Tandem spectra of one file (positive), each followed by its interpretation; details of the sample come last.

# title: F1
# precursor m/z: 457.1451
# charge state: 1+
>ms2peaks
457.1448 Th / 1000 = C19H25N2O11+ (precursor); 278.0502 Th / 364 = C9H12NO9+; 439.1342 Th / 104 = C19H23N2O10+ (H2O lost); 180.1019 Th / 60 = C10H14NO2+; 362.0713 Th / 47 = C13H16NO11+ (C6H9N lost); 279.0521 Th / 38
442.0848 Th / 36; 415.1343 Th / 34 = C17H23N2O10+ (C2H2O lost); 401.0812 Th / 30; 138.0914 Th / 30 = C8H12NO+; 124.0393 Th / 29 = C6H6NO2+; 277.0543 Th / 27
400.0742 Th / 27; 260.0392 Th / 24; 296.0608 Th / 24 = C9H14NO10+; 440.1363 Th / 20; 363.1392 Th / 16; 163.0240 Th / 16 = C5H7O6+
433.1443 Th / 14; 303.0452 Th / 13; 421.1237 Th / 13; 397.1238 Th / 13
//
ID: Formula only (level 4): ion C19H25N2O11+; adduct uncertain. Retention 236 s.

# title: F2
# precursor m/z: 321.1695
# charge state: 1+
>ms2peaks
163.1117 Th / 1000 = C11H15O+; 321.1695 Th / 869 = C18H25O5+ (precursor); 303.1590 Th / 760 = C18H23O4+ (H2O lost); 285.1485 Th / 729 = C18H21O3+ (2 H2O lost); 181.1223 Th / 672 = C11H17O2+; 267.1381 Th / 540 = C18H19O2+ (3 H2O lost)
123.0440 Th / 529 = C7H7O2+; 121.1012 Th / 384 = C9H13+; 257.1536 Th / 345 = C17H21O2+ (CH2O2 + H2O lost); 141.0546 Th / 286 = C7H9O3+; 145.1012 Th / 275 = C11H13+; 161.0961 Th / 271 = C11H13O+
95.0492 Th / 243 = C6H7O+; 239.1431 Th / 243 = C17H19O+ (CH6O4 lost); 175.1118 Th / 198 = C12H15O+; 243.1380 Th / 170 = C16H19O2+ (C2H6O3 lost); 225.1273 Th / 168 = C16H17O+ (C2H8O4 lost); 249.1274 Th / 150 = C18H17O+ (H8O4 lost)
179.1066 Th / 109 = C11H15O2+; 119.0856 Th / 97 = C9H11+; 221.1331 Th / 94 = C17H17+; 304.1622 Th / 93; 286.1518 Th / 79; 193.1223 Th / 77 = C12H17O2+
197.1325 Th / 63 = C15H17+; 81.0335 Th / 59 = C5H5O+; 133.1011 Th / 58 = C10H13+; 223.1119 Th / 57 = C16H15O+ (C2H10O4 lost); 268.1413 Th / 57; 99.0441 Th / 56 = C5H7O2+
159.0802 Th / 53 = C11H11O+; 164.1153 Th / 53; 275.1643 Th / 52 = C17H23O3+ (CH2O2 lost); 121.0647 Th / 45 = C8H9O+; 182.1256 Th / 45; 207.1170 Th / 45 = C16H15+
//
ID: Ion formula C18H25O5+; adduct and structure open. Estimated probability 1.00. Retention 230 s.

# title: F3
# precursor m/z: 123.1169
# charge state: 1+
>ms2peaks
81.0700 Th / 1000 = C6H9+ (C3H6 lost); 123.1169 Th / 853 = C9H15+ (precursor); 95.0856 Th / 170 = C7H11+ (C2H4 lost); 67.0544 Th / 108 = C5H7+ (C4H8 lost); 57.0702 Th / 83 = C4H9+ (C5H6 lost); 79.0543 Th / 50 = C6H7+ (C3H8 lost)
82.0732 Th / 42
//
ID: Ion formula C9H15+; adduct and structure open. Estimated probability 1.00. Retention 228 s.

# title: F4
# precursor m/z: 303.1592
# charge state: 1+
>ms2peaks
303.1590 Th / 1000 = C18H23O4+ (precursor); 163.1116 Th / 794 = C11H15O+; 285.1485 Th / 443 = C18H21O3+ (H2O lost); 123.0440 Th / 438 = C7H7O2+; 161.0961 Th / 364 = C11H13O+; 267.1380 Th / 311 = C18H19O2+ (2 H2O lost)
145.1012 Th / 248 = C11H13+; 257.1534 Th / 234 = C17H21O2+ (CH2O2 lost); 175.1117 Th / 178 = C12H15O+; 239.1430 Th / 166 = C17H19O+ (CH2O2 + H2O lost); 225.1272 Th / 140 = C16H17O+ (C2H6O3 lost); 141.0546 Th / 127 = C7H9O3+
95.0491 Th / 125 = C6H7O+; 249.1274 Th / 105 = C18H17O+ (3 H2O lost); 243.1378 Th / 98 = C16H19O2+ (C2H4O2 lost); 231.0652 Th / 82 = C13H11O4+ (C5H12 lost); 221.1329 Th / 79 = C17H17+ (CH6O4 lost); 179.1066 Th / 65 = C11H15O2+
119.0855 Th / 61 = C9H11+; 286.1519 Th / 56; 164.1151 Th / 55; 197.1325 Th / 50 = C15H17+; 159.0804 Th / 49 = C11H11O+; 173.0961 Th / 47 = C12H13O+
121.0648 Th / 46 = C8H9O+; 133.1012 Th / 45 = C10H13+; 268.1413 Th / 38; 207.1169 Th / 38 = C16H15+ (C2H8O4 lost); 125.0597 Th / 35 = C7H9O2+; 197.0961 Th / 33 = C14H13O+
223.1119 Th / 32 = C16H15O+ (C2H8O3 lost); 257.0448 Th / 32; 177.0908 Th / 31; 183.1165 Th / 31; 225.0931 Th / 30; 157.1012 Th / 30
//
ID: Ion formula C18H23O4+; adduct and structure open. Estimated probability 1.00. Retention 230 s.

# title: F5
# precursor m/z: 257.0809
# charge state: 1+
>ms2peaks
257.0808 Th / 1000 = C15H13O4+ (precursor); 229.0859 Th / 166 = C14H13O3+ (CO lost); 201.0910 Th / 87 = C13H13O2+ (C2O2 lost); 239.0702 Th / 84 = C15H11O3+ (H2O lost); 211.0754 Th / 76 = C14H11O2+ (CH2O2 lost); 197.0598 Th / 66 = C13H9O2+ (C2H4O2 lost)
169.0647 Th / 50 = C12H9O+ (C3H4O3 lost); 239.1430 Th / 49; 225.0546 Th / 47 = C14H9O3+ (CH4O lost); 198.0674 Th / 41 = C13H10O2+•; 242.0573 Th / 36 = C14H10O4+•; 243.0649 Th / 31 = C14H11O4+ (CH2 lost)
214.0624 Th / 29 = C13H10O3+•; 215.0699 Th / 28 = C13H11O3+ (C2H2O lost); 221.1325 Th / 28; 183.0805 Th / 23 = C13H11O+ (C2H2O3 lost); 187.0754 Th / 16 = C12H11O2+ (C3H2O2 lost); 197.1326 Th / 15
171.0805 Th / 13 = C12H11O+ (C3H2O3 lost); 230.0892 Th / 13; 173.0961 Th / 12 = C12H13O+ (C3O3 lost); 175.1117 Th / 11; 157.0647 Th / 11 = C11H9O+; 161.0961 Th / 10
203.0706 Th / 10 = C12H11O3+ (C3H2O lost); 195.0807 Th / 9 = C14H11O+ (CH2O3 lost); 181.0648 Th / 9 = C13H9O+ (C2H4O3 lost); 159.0804 Th / 8 = C11H11O+ (C4H2O3 lost); 186.0676 Th / 8; 213.0913 Th / 8 = C14H13O2+ (CO2 lost)
171.0440 Th / 8 = C11H7O2+ (C4H6O2 lost); 163.1115 Th / 8; 240.0740 Th / 8; 180.0566 Th / 7; 141.0699 Th / 7 = C11H9+; 202.0942 Th / 7
//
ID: Ion formula C15H13O4+; adduct and structure open. Possibly formed in the source. Estimated probability 1.00. Retention 230 s.

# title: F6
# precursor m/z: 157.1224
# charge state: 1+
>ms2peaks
83.0856 Th / 1000 = C6H11+ (C3H6O2 lost); 97.1012 Th / 708 = C7H13+ (C2H4O2 lost); 157.1224 Th / 487 = C9H17O2+ (precursor); 55.0546 Th / 250 = C4H7+; 125.0962 Th / 142 = C8H13O+ (CH4O lost); 69.0336 Th / 126 = C4H5O+ (C5H12O lost)
69.0700 Th / 76 = C5H9+ (C4H8O2 lost); 73.0648 Th / 56 = C4H9O+ (C5H8O lost); 84.0889 Th / 49; 98.1046 Th / 37
//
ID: Ion formula C9H17O2+; adduct and structure open. Estimated probability 1.00. Retention 229 s.

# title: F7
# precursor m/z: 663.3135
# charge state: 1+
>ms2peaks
343.1514 Th / 1000 = C18H24NaO5+; 203.1043 Th / 143 = C11H16NaO2+; 344.1548 Th / 115; 163.0366 Th / 55 = C7H8NaO3+
//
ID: Ion formula C36H48NaO10+; adduct and structure open. Estimated probability 0.92. Retention 231 s.

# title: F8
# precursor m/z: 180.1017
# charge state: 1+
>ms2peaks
180.1019 Th / 1000 = C10H14NO2+ (precursor); 138.0914 Th / 675 = C8H12NO+ (C2H2O lost); 124.0394 Th / 668 = C6H6NO2+ (C4H8 lost); 163.0753 Th / 283 = C10H11O2+ (NH3 lost); 152.1070 Th / 281 = C9H14NO+ (CO lost); 96.0444 Th / 276 = C5H6NO+ (C5H8O lost)
97.0284 Th / 275 = C5H5O2+ (C5H9N lost); 125.0233 Th / 240; 83.0128 Th / 226 = C4H3O2+ (C6H11N lost); 162.0913 Th / 216 = C10H12NO+ (H2O lost); 153.0909 Th / 208 = C9H13O2+ (HCN lost); 139.0754 Th / 166 = C8H11O2+ (C2H3N lost)
135.0805 Th / 159 = C9H11O+ (CH3NO lost); 111.0805 Th / 145 = C7H11O+ (C3H3NO lost); 115.0390 Th / 132; 93.0699 Th / 124 = C7H9+ (C3H5NO2 lost); 139.0390 Th / 109; 86.0964 Th / 101
121.0648 Th / 98 = C8H9O+ (C2H5NO lost); 110.0965 Th / 96 = C7H12N+ (C3H2O2 lost); 107.0856 Th / 93 = C8H11+ (C2H3NO2 lost); 67.0180 Th / 91 = C4H3O+; 97.0648 Th / 90 = C6H9O+ (C4H5NO lost); 55.0182 Th / 78 = C3H3O+
95.0855 Th / 67 = C7H11+ (C3H3NO2 lost); 138.0553 Th / 65 = C7H8NO2+ (C3H6 lost); 84.0444 Th / 62 = C4H6NO+ (C6H8O lost); 125.0597 Th / 61 = C7H9O2+ (C3H5N lost); 137.0837 Th / 56; 110.0601 Th / 55 = C6H8NO+ (C4H6O lost)
125.0961 Th / 51 = C8H13O+ (C2HNO lost); 134.0964 Th / 51 = C9H12N+ (CH2O2 lost); 123.0314 Th / 49; 83.0492 Th / 48 = C5H7O+ (C5H7NO lost); 120.0444 Th / 48 = C7H6NO+ (C3H8O lost); 79.0542 Th / 45 = C6H7+
//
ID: Ion formula probably C10H14NO2+. Estimated probability 0.87. Retention 234 s.

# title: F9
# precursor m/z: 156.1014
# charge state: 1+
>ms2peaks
156.1020 Th / 1000 = C8H14NO2+ (precursor); 83.0856 Th / 195 = C6H11+ (C2H3NO2 lost); 83.0128 Th / 182 = C4H3O2+ (C4H11N lost); 111.0805 Th / 175 = C7H11O+ (CH3NO lost); 100.0394 Th / 167 = C4H6NO2+ (C4H8 lost); 97.0285 Th / 165 = C5H5O2+ (C3H9N lost)
86.0965 Th / 150 = C5H12N+ (C3H2O2 lost); 128.1071 Th / 122 = C7H14NO+ (CO lost); 139.0755 Th / 111 = C8H11O2+ (NH3 lost); 69.0700 Th / 78 = C5H9+ (C3H5NO2 lost); 93.0700 Th / 54 = C7H9+ (CH5NO2 lost); 57.0338 Th / 53 = C3H5O+ (C5H9NO lost)
57.0702 Th / 50 = C4H9+ (C4H5NO2 lost); 55.0546 Th / 44 = C4H7+; 58.0654 Th / 41 = C3H8N+ (C5H6O2 lost); 84.0809 Th / 35 = C5H10N+ (C3H4O2 lost); 126.0550 Th / 34 = C6H8NO2+ (C2H6 lost); 85.1012 Th / 24 = C6H13+ (C2HNO2 lost)
95.0856 Th / 21 = C7H11+ (CH3NO2 lost); 55.0182 Th / 20 = C3H3O+; 138.0914 Th / 18 = C8H12NO+ (H2O lost); 71.0129 Th / 15 = C3H3O2+ (C5H11N lost); 121.0648 Th / 13 = C8H9O+ (H2O + NH3 lost); 72.0445 Th / 11 = C3H6NO+ (C5H8O lost)
112.0838 Th / 10; 67.0545 Th / 10 = C5H7+ (C3H7NO2 lost); 129.0910 Th / 9 = C7H13O2+ (HCN lost); 97.0648 Th / 9 = C6H9O+ (C2H5NO lost); 84.0885 Th / 9; 110.0965 Th / 8 = C7H12N+ (CH2O2 lost)
72.0809 Th / 8 = C4H10N+ (C4H4O2 lost); 98.0318 Th / 8; 140.0794 Th / 6
//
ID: C8H14NO2+; most likely C8H13NO2 as [M+H]+. No structure assigned. Estimated probability 0.96. Retention 235 s.
Chance of each structure for C8H13NO2 [M+H]+: 9% 2-butan-2-yl-3-hydroxy-1,2-dihydropyrrol-5-one, CCC(C)C1NC(=O)C=C1O; 4% 3-hydroxy-2-(2-methylpropyl)-1,2-dihydropyrrol-5-one, CC(C)CC1NC(=O)C=C1O; 87% not listed

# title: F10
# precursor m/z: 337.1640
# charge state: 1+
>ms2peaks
179.1067 Th / 1000 = C11H15O2+; 161.0961 Th / 721 = C11H13O+; 249.1486 Th / 532 = C15H21O3+ (C3H4O3 lost); 337.1636 Th / 528 = C18H25O6+ (precursor); 319.1539 Th / 502 = C18H23O5+ (H2O lost); 231.1379 Th / 487 = C15H19O2+
301.1433 Th / 468 = C18H21O4+ (2 H2O lost); 283.1329 Th / 454 = C18H19O3+ (3 H2O lost); 255.1379 Th / 377 = C17H19O2+ (CH6O4 lost); 213.1273 Th / 327 = C15H17O+; 119.0856 Th / 281 = C9H11+; 133.1013 Th / 218 = C10H13+
141.0547 Th / 212 = C7H9O3+; 123.0441 Th / 207 = C7H7O2+; 99.0441 Th / 180 = C5H7O2+; 241.1224 Th / 180 = C16H17O2+ (C2H8O4 lost); 259.1328 Th / 170 = C16H19O3+ (C2H6O3 lost); 177.1274 Th / 159 = C12H17O+
273.1486 Th / 158 = C17H21O3+ (CH2O2 + H2O lost); 237.1274 Th / 152 = C17H17O+; 265.1224 Th / 147 = C18H17O2+ (H8O4 lost); 95.0492 Th / 144 = C6H7O+; 109.1013 Th / 139 = C8H13+; 87.0441 Th / 114 = C4H7O2+
195.1170 Th / 101 = C15H15+; 223.1117 Th / 99 = C16H15O+; 171.0655 Th / 96 = C8H11O4+; 145.1012 Th / 90 = C11H13+; 175.1118 Th / 89 = C12H15O+; 321.0603 Th / 85
185.1325 Th / 82 = C14H17+; 221.1166 Th / 82 = C13H17O3+; 231.0653 Th / 77; 203.1067 Th / 75 = C13H15O2+; 123.0804 Th / 69 = C8H11O+; 320.1132 Th / 67
//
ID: Ion formula C18H25O6+; adduct and structure open. Estimated probability 0.98. Retention 231 s.

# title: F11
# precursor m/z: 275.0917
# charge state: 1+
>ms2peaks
257.0807 Th / 1000 = C15H13O4+ (H2O lost); 275.0912 Th / 213 = C15H15O5+ (precursor); 201.0910 Th / 108 = C13H13O2+ (C2H2O3 lost); 229.0858 Th / 94 = C14H13O3+ (CH2O2 lost); 258.0842 Th / 86; 239.0702 Th / 82 = C15H11O3+ (2 H2O lost)
211.0753 Th / 36; 225.0546 Th / 34; 195.0289 Th / 34
//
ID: Ion formula C15H15O5+; adduct and structure open. Class: Benzopyrans. Estimated probability 1.00. Retention 228 s.

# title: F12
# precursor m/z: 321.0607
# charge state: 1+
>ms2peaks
231.0652 Th / 1000 = C13H11O4+ (C2H2O4 lost); 277.0707 Th / 469 = C14H13O6+ (CO2 lost); 321.0604 Th / 467 = C15H13O8+ (precursor); 303.0500 Th / 323 = C15H11O7+ (H2O lost); 204.0782 Th / 100; 203.0703 Th / 89 = C12H11O3+
233.0808 Th / 84 = C13H13O4+ (C2O4 lost); 232.0686 Th / 73; 229.0498 Th / 69 = C13H9O4+ (C2H4O4 lost); 275.0552 Th / 61 = C14H11O6+ (CH2O2 lost); 205.0858 Th / 60 = C12H13O3+; 163.1117 Th / 52
175.0754 Th / 52 = C11H11O2+; 303.1591 Th / 50; 285.1487 Th / 42; 257.0446 Th / 40; 278.0739 Th / 37; 267.1382 Th / 31
259.0603 Th / 31; 213.0547 Th / 31; 249.0758 Th / 30
//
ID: Ion formula C15H13O8+; adduct and structure open. Estimated probability 1.00. Retention 226 s.

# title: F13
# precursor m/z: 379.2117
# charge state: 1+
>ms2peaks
343.1902 Th / 1000 = C21H27O4+ (2 H2O lost); 361.2009 Th / 891 = C21H29O5+ (H2O lost); 325.1796 Th / 670 = C21H25O3+ (3 H2O lost); 259.1330 Th / 600 = C16H19O3+; 123.0441 Th / 567 = C7H7O2+; 203.1433 Th / 407 = C14H19O+
145.1012 Th / 365 = C11H13+; 379.2122 Th / 270 = C21H31O6+ (precursor); 241.1222 Th / 249; 95.0492 Th / 235 = C6H7O+; 163.1118 Th / 234 = C11H15O+; 307.1694 Th / 233 = C21H23O2+ (H8O4 lost)
285.1484 Th / 209 = C18H21O3+ (C3H10O3 lost); 213.1275 Th / 203 = C15H17O+; 297.1848 Th / 203 = C20H25O2+ (CH6O4 lost); 95.0855 Th / 181 = C7H11+; 119.0856 Th / 178 = C9H11+; 221.1528 Th / 178 = C14H21O2+
177.0887 Th / 170; 141.0547 Th / 168 = C7H9O3+; 123.0804 Th / 166 = C8H11O+; 344.1936 Th / 165; 201.0911 Th / 164 = C13H13O2+; 133.1013 Th / 163 = C10H13+
185.1326 Th / 162 = C14H17+; 362.2027 Th / 146; 208.1026 Th / 143; 219.1004 Th / 142; 362.0693 Th / 140; 207.0992 Th / 138
273.1488 Th / 137 = C17H21O3+; 147.1169 Th / 136 = C11H15+; 107.0856 Th / 136 = C8H11+; 279.1744 Th / 133 = C20H23O+; 315.1950 Th / 132 = C20H27O3+ (CH2O2 + H2O lost); 255.1383 Th / 130
//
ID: Ion formula C21H31O6+; adduct and structure open. Estimated probability 1.00. Retention 227 s.

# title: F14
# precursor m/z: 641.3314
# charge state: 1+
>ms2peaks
321.1696 Th / 1000 = C18H25O5+; 303.1591 Th / 252 = C18H23O4+; 285.1486 Th / 179 = C18H21O3+; 163.1118 Th / 153 = C11H15O+; 181.1224 Th / 137 = C11H17O2+; 267.1381 Th / 123 = C18H19O2+
322.1730 Th / 89; 123.0441 Th / 67 = C7H7O2+; 257.1536 Th / 61 = C17H21O2+; 161.0961 Th / 44 = C11H13O+; 141.0548 Th / 40 = C7H9O3+; 145.1012 Th / 39
121.1013 Th / 38; 175.1119 Th / 31; 239.1432 Th / 30
//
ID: Ion formula C36H49O10+; adduct and structure open. Estimated probability 0.93. Retention 231 s.

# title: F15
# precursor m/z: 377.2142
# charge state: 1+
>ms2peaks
207.0990 Th / 1000 = C8H11N6O+; 177.0884 Th / 949 = C7H9N6+; 163.0727 Th / 419 = C6H7N6+; 283.1515 Th / 298 = C11H19N6O3+ (C3H10O3 lost); 269.1359 Th / 226; 239.1252 Th / 141
208.1023 Th / 55; 253.1405 Th / 45 = C9H21N2O6+; 178.0926 Th / 34
//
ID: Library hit: COCN(CO)c1nc(N(COC)COC)nc(N(COC)COC)n1; C14H28N6O6; [M+H]+. Retention 229 s.

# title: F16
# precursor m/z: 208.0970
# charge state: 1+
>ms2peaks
108.0444 Th / 1000 = C6H6NO+; 180.1020 Th / 680 = C10H14NO2+ (CO lost); 101.0598 Th / 654 = C5H9O2+; 208.0971 Th / 517 = C11H14NO3+ (precursor); 120.0809 Th / 344 = C8H10N+ (C3H4O3 lost); 122.0601 Th / 331 = C7H8NO+ (C4H6O2 lost)
55.0546 Th / 276 = C4H7+; 162.0913 Th / 226 = C10H12NO+ (CH2O2 lost); 150.0914 Th / 219 = C9H12NO+ (C2H2O2 lost); 80.0495 Th / 183 = C5H6N+; 148.0757 Th / 161 = C9H10NO+ (C2H4O2 lost); 83.0491 Th / 154 = C5H7O+
151.0390 Th / 123 = C8H7O3+ (C3H7N lost); 177.0885 Th / 84; 167.0703 Th / 84 = C9H11O3+ (C2H3N lost); 134.0964 Th / 62 = C9H12N+ (C2H2O3 lost); 59.0494 Th / 52 = C3H7O+; 121.1012 Th / 50 = C9H13+ (C2HNO3 lost)
181.1054 Th / 45; 94.0652 Th / 40 = C6H8N+; 109.0478 Th / 38
//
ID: Ion formula C11H14NO3+; adduct and structure open. Estimated probability 0.99. Retention 231 s.
Chance of each structure: 6% 5-[2-formyl-5-(hydroxymethyl)pyrrol-1-yl]pentanoic acid, O=Cc1ccc(CO)n1CCCCC(=O)O as [M+H-H2O]+ (in silico); 6% CC(C)C1C(=O)OCc2ccc(C=O)n21 as [M+H]+; 3% CC(CC(=O)O)Cn1c(C=O)ccc1CO as [M+H-H2O]+ (in silico); 85% not listed

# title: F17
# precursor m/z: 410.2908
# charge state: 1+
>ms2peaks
347.2216 Th / 1000 = C21H31O4+ (C2H9NO lost); 329.2111 Th / 897 = C21H29O3+ (C2H11NO2 lost); 189.1639 Th / 540 = C14H21+; 360.1497 Th / 360; 365.2323 Th / 349 = C21H33O5+ (C2H7N lost); 370.1623 Th / 284
311.2004 Th / 237 = C21H27O2+ (C2H13NO3 lost); 257.0809 Th / 222; 123.0441 Th / 218 = C7H7O2+; 141.0547 Th / 216 = C7H9O3+; 121.1012 Th / 209 = C9H13+; 109.1012 Th / 208 = C8H13+
221.1165 Th / 198 = C13H17O3+; 359.1461 Th / 193; 119.0856 Th / 191 = C9H11+; 147.1169 Th / 181 = C11H15+; 187.1482 Th / 162 = C14H19+; 348.2250 Th / 144
95.0492 Th / 129 = C6H7O+; 272.0831 Th / 127; 243.1383 Th / 123; 330.2146 Th / 122; 145.1012 Th / 117 = C11H13+; 293.1898 Th / 114 = C21H25O+
249.1490 Th / 83 = C15H21O3+; 133.1012 Th / 83 = C10H13+; 95.0856 Th / 82 = C7H11+; 127.1117 Th / 81 = C8H15O+; 207.1742 Th / 81 = C14H23O+; 275.0919 Th / 79
81.0700 Th / 76 = C6H9+; 225.1275 Th / 74 = C16H17O+; 107.0855 Th / 73 = C8H11+; 203.1066 Th / 73 = C13H15O2+; 231.1378 Th / 72; 201.1642 Th / 71 = C15H21+
//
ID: C23H40NO5+; most likely C23H36O5 as [M+NH4]+. No structure assigned. Class: Prenol lipids. Estimated probability 0.94. Retention 232 s.

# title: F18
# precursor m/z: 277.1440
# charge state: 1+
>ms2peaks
235.1330 Th / 1000 = C14H19O3+ (C2H2O lost); 203.1068 Th / 968 = C13H15O2+ (C3H6O2 lost); 277.1434 Th / 604 = C16H21O4+ (precursor); 123.0805 Th / 562 = C8H11O+; 175.1119 Th / 378 = C12H15O+; 272.0808 Th / 366
185.0963 Th / 303 = C13H13O+ (C3H8O3 lost); 217.1223 Th / 272 = C14H17O2+ (C2H4O2 lost); 245.1173 Th / 243 = C15H17O3+ (CH4O lost); 123.0442 Th / 226 = C7H7O2+; 155.0704 Th / 213 = C8H11O3+; 95.0492 Th / 207 = C6H7O+
157.1013 Th / 153 = C12H13+; 236.1366 Th / 89; 81.0700 Th / 80 = C6H9+; 204.1102 Th / 80; 217.0877 Th / 76; 259.0918 Th / 76
258.0844 Th / 69; 125.0598 Th / 64 = C7H9O2+; 259.0600 Th / 55; 135.0806 Th / 53 = C9H11O+; 231.0658 Th / 53; 254.0699 Th / 47
143.0858 Th / 38; 233.0810 Th / 35; 93.0700 Th / 33; 205.0861 Th / 32; 227.1072 Th / 32; 241.0849 Th / 31
159.0806 Th / 31; 201.0915 Th / 30; 141.0547 Th / 30
//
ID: Ion formula C16H21O4+; adduct and structure open. Estimated probability 0.99. Retention 236 s.

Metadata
Organism or sample type: Alternaria
Instrument: Q Exactive
Time: 3 weeks
Extract: ethyl acetate
Material: fungal culture extract
Method: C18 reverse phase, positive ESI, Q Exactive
Data set: Chemical and Genetic Fungal Diversity
